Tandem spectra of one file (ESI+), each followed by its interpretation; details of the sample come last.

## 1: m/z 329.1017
245.0806|100 C14H13O4+ (loss of C4H4O2)
329.1017|25 precursor
217.0858|17 C13H13O3+
287.0911|12 C16H15O5+ (loss of C2H2O)
246.0839|10
271.0598|8 C15H11O5+ (loss of C3H6O)
311.0909|8 C18H15O5+ (loss of H2O)
ID: The ion is C18H17O6+. Possibly formed in the source. Eluted at 234 s.

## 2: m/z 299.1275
239.1064|100 C16H15O2+ (loss of C2H4O2)
299.1275|74 precursor
253.1221|43 C17H17O2+ (loss of CH2O2)
281.1170|33 C18H17O3+ (loss of H2O)
211.1116|32 C15H15O+ (loss of C3H4O3)
211.0752|26 C14H11O2+ (loss of C4H8O2)
257.0806|25 C15H13O4+ (loss of C3H6)
271.1326|19 C17H19O3+ (loss of CO)
229.0858|13 C14H13O3+ (loss of C4H6O)
183.0803|13 C13H11O+
ID: The ion is C18H19O4+. Eluted at 235 s.

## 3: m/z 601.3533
201.1232|100 C9H17N2O3+
401.2393|73 C18H33N4O6+
601.3553|31 precursor
283.1287|17
229.0859|15
183.1129|14 C9H15N2O2+
166.0862|12 C9H12NO2+
402.2434|8
301.1393|7
165.1020|7 C9H13N2O+
ID: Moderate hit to deferrioxamine E, O=C1CCC(=O)N(O)CCCCCNC(=O)CCC(=O)N(O)CCCCCNC(=O)CCC(=O)N(O)CCCCCN1; C27H48N6O9 as [M+H]+. The formula is firmer than the structure. (Phenylpropanoids and polyketides / Macrolactams). Eluted at 239 s.

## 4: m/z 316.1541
253.1220|100 C17H17O2+ (loss of CH5NO2)
281.1169|54 C18H17O3+ (loss of H2O + NH3)
239.1064|52 C16H15O2+ (loss of C2H7NO2)
257.1168|37 C16H17O3+ (loss of C2H5NO)
298.1434|33 C18H20NO3+ (loss of H2O)
299.1276|33 C18H19O4+ (loss of NH3)
229.1221|28 C15H17O2+ (loss of C3H5NO2)
245.0806|27 C14H13O4+ (loss of C4H9N)
257.0805|24 C15H13O4+ (loss of C3H9N)
215.0700|22 C13H11O3+
ID: The ion is C18H22NO4+. Eluted at 239 s.

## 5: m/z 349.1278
331.1173|100 C18H19O6+ (loss of H2O)
313.1068|65 C18H17O5+ (loss of 2 H2O)
217.0858|48 C13H13O3+
295.0962|34 C18H15O4+ (loss of 3 H2O)
267.1013|22 C17H15O3+ (loss of CH6O4)
332.1207|13
314.1383|10
245.0806|10 C14H13O4+
314.1099|8
229.0858|6 C14H13O3+
ID: The ion is C18H21O7+. Eluted at 240 s.

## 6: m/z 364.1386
329.1016|100 C18H17O6+ (loss of H2O + NH3)
245.0806|71 C14H13O4+
287.0910|44 C16H15O5+ (loss of C2H7NO2)
330.1048|11
311.0910|7 C18H15O5+ (loss of 2 H2O + NH3)
246.0839|5
ID: The ion is C18H22NO7+. Eluted at 242 s.

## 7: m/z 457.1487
229.0858|100 C14H13O3+
391.1173|35 C23H19O6+ (loss of CH6O3)
201.0908|12 C13H13O2+
271.0963|9 C16H15O4+
255.0650|8 C15H11O4+
230.0892|8
421.1279|8 C24H21O7+ (loss of 2 H2O)
377.1381|6 C23H21O5+ (loss of CH4O4)
439.1382|6 C24H23O8+ (loss of H2O)
392.1207|6
ID: Ion formula probably C24H25O9+. Eluted at 242 s.

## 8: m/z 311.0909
311.0912|100 precursor
227.0701|33 C14H11O3+ (loss of C4H4O2)
269.0806|16 C16H13O4+ (loss of C2H2O)
243.1015|7
293.0803|6 C18H13O4+ (loss of H2O)
283.0963|6 C17H15O4+ (loss of CO)
199.0756|3 C13H11O2+
265.0861|3 C17H13O3+ (loss of CH2O2)
228.0737|3
123.0415|3
ID: The ion is C18H15O5+. Eluted at 244 s.

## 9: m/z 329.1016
245.0805|100 C14H13O4+ (loss of C4H4O2)
329.1014|25 precursor
287.0909|17 C16H15O5+ (loss of C2H2O)
246.0837|9
311.0908|9 C18H15O5+ (loss of H2O)
271.0596|5 C15H11O5+ (loss of C3H6O)
ID: The ion is C18H17O6+. Eluted at 246 s.

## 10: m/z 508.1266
420.1107|100 C20H22NO7S+ (loss of C3H4O3)
130.0497|86 C5H8NO3+
466.1163|73 C21H24NO9S+ (loss of C2H2O)
449.0891|69 C21H21O9S+ (loss of C2H5NO)
403.0837|38 C20H19O7S+
112.0392|38 C5H6NO2+
377.0685|32 C18H17O7S+
309.0753|27 C18H13O5+
402.1001|23 C20H20NO6S+
462.1212|23 C22H24NO8S+ (loss of CH2O2)
ID: Likely formula C23H25NO10S ([M+H]+, ion C23H26NO10S+). Eluted at 246 s.

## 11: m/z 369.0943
369.0943|100 precursor
217.0107|30 C9H6NaO5+
257.0418|23 C12H10NaO5+
329.1017|17 C18H17O6+ (loss of HNaO)
287.0911|15 C16H15O5+ (loss of C2H3NaO2)
245.0807|11 C14H13O4+
351.0847|6 C18H16NaO6+ (loss of H2O)
229.0858|4 C14H13O3+
327.0838|2 C16H16NaO6+ (loss of C2H2O)
258.0453|1
ID: Ion formula probably C18H18NaO7+. Eluted at 247 s.

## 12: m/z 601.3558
201.1232|100 C9H17N2O3+
401.2392|89 C18H33N4O6+
601.3553|31 precursor
229.0858|26
283.1286|16 C13H19N2O5+
183.1127|13 C9H15N2O2+
166.0863|11 C9H12NO2+
402.2421|10
301.1391|9
337.1068|8
ID: Tentative: deferrioxamine E (C27H48N6O9, [M+H]+), C1(=O)CCC(=O)NCCCCCN(O)C(=O)CCC(=O)NCCCCCN(O)C(=O)CCC(=O)NCCCCCN1O, or a close isomer. Class: Phenylpropanoids and polyketides / Macrolactams. Eluted at 251 s.

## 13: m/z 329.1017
245.0806|100 C14H13O4+ (loss of C4H4O2)
329.1017|26 precursor
287.0911|23 C16H15O5+ (loss of C2H2O)
246.0839|9
217.0857|9 C13H13O3+
311.0909|7 C18H15O5+ (loss of H2O)
271.0598|7 C15H11O5+ (loss of C3H6O)
ID: The ion is C18H17O6+. Eluted at 251 s.

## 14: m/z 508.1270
420.1110|100 C20H22NO7S+ (loss of C3H4O3)
130.0498|96 C5H8NO3+
449.0897|83 C21H21O9S+ (loss of C2H5NO)
466.1165|77 C21H24NO9S+ (loss of C2H2O)
298.1436|53 C18H20NO3+
403.0841|43 C20H19O7S+
112.0392|41 C5H6NO2+
377.0690|34 C18H17O7S+
229.0859|25 C14H13O3+
402.1003|24 C20H20NO6S+
ID: Likely formula C23H25NO10S ([M+H]+, ion C23H26NO10S+). Eluted at 251 s.

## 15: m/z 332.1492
314.1383|100 C18H20NO4+ (loss of H2O)
278.1173|81 C18H16NO2+ (loss of 3 H2O)
297.1119|67 C18H17O4+ (loss of H2O + NH3)
296.1279|39 C18H18NO3+ (loss of 2 H2O)
229.0858|14 C14H13O3+
315.1416|14
279.1208|10
298.1151|8
ID: Likely formula C18H21NO5 ([M+H]+, ion C18H22NO5+). Eluted at 252 s.
Chance of each structure for C18H21NO5 [M+H]+: CC1CC=CC(O)CC=CC(=N)Cc2cc(O)cc(O)c2C(=O)O1, p=0.30; Cc1cc(O)c2c(c1)C=CCC(O)C(O)C(=O)C=CCCNC2=O, p=0.14; CN1CCC23c4c5ccc(CO)c4OC2C(=O)CC(O)C3(O)C1C5, p=0.03; something else, p=0.53

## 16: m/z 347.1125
287.0912|100 C16H15O5+ (loss of C2H4O2)
179.0702|51 C10H11O3+
329.1017|41 C18H17O6+ (loss of H2O)
245.0807|16 C14H13O4+
298.1435|15
127.0389|11 C6H7O3+
288.0945|10
221.0807|9 C12H13O4+
330.1050|7
239.1065|6
ID: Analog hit: Octoketide 4b | Cc1cc(O)cc2c1C(=O)CC(O)(Cc1cc(=O)cc(O)o1)O2 | [M+H]+ | delta +28.0313 | +C2H4. Formula C18H18O7, [M+H]+. The scaffold is a hypothesis. Eluted at 252 s.

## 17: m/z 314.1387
297.1119|100 C18H17O4+ (loss of NH3)
278.1173|88 C18H16NO2+ (loss of 2 H2O)
229.0858|43 C14H13O3+ (loss of C4H7NO)
314.1384|41 precursor
296.1278|24 C18H18NO3+ (loss of H2O)
298.1151|10
279.1206|9
201.0907|9 C13H13O2+
269.1169|5 C17H17O3+ (loss of CH3NO)
255.1012|5 C16H15O3+ (loss of C2H5NO)
ID: The ion is C18H20NO4+. Eluted at 254 s.

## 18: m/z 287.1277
269.1170|100 C17H17O3+ (loss of H2O)
287.1275|21 precursor
270.1204|11
245.0806|9 C14H13O4+ (loss of C3H6)
201.0908|5 C13H13O2+ (loss of C4H6O2)
ID: Likely formula C17H18O4 ([M+H]+, ion C17H19O4+). Eluted at 255 s.

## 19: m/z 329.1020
245.0807|100 C14H13O4+ (loss of C4H4O2)
329.1017|27 precursor
287.0911|18 C16H15O5+ (loss of C2H2O)
246.0839|9
217.0857|8 C13H13O3+
311.0910|7 C18H15O5+ (loss of H2O)
271.0598|6 C15H11O5+ (loss of C3H6O)
ID: The ion is C18H17O6+. Eluted at 256 s.

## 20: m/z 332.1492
314.1385|100 C18H20NO4+ (loss of H2O)
278.1173|69 C18H16NO2+ (loss of 3 H2O)
297.1120|62 C18H17O4+ (loss of H2O + NH3)
314.1102|44
269.1170|42 C17H17O3+ (loss of CH5NO2)
313.1068|37
296.1277|32 C18H18NO3+ (loss of 2 H2O)
273.1119|30 C16H17O4+ (loss of C2H5NO)
255.1014|30 C16H15O3+ (loss of C2H7NO2)
315.1223|26 C18H19O5+ (loss of NH3)
ID: The ion is C18H22NO5+. Eluted at 257 s.

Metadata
Source: Streptomyces sp.
Acquired on: Q Exactive
Sample metadata: material: culture extract; extract: methanol; method: C18 reversed phase, positive mode DDA, Q Exactive; medium: ISP-2 agar; time: 14 days
Study: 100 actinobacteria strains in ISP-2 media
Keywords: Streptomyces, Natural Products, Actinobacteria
